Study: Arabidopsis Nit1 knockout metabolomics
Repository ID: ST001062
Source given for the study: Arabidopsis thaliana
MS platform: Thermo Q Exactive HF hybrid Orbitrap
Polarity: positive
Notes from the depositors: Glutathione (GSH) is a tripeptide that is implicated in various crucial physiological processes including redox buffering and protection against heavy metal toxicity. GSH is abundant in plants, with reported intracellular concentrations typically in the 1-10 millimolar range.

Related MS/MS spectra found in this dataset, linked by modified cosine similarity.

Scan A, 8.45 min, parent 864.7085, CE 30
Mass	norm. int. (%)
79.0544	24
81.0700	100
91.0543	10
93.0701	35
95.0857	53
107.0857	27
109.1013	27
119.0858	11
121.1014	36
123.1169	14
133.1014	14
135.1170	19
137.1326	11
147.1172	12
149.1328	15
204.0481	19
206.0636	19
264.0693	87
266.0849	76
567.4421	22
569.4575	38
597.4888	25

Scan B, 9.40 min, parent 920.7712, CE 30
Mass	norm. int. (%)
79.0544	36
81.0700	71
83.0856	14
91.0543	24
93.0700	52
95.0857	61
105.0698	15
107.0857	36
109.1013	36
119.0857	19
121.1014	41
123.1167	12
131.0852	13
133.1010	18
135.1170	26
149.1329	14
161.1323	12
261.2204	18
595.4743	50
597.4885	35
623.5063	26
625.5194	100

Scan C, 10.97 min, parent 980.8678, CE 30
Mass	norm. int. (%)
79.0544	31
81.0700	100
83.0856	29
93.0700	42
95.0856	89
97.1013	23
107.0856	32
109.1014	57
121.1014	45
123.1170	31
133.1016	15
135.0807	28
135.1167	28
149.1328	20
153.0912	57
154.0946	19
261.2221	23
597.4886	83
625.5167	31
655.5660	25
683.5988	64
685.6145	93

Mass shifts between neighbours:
C - B: 60.0966 (+C4H12)
B - A: 56.0626 (+C4H8)

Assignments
B: Level 3: TG 56:8 | C59H98O6 | [M+NH4]+.
C: triacylglycerol; TG 60:6; C63H110O6; [M+NH4]+.
A: Main product ions: 569.4575 C37H61O4+, 121.1014 C9H13+, 95.0857 C7H11+, 81.0700 C6H9+. Lipid: TG 52:8 (C55H90O6, [M+NH4]+).
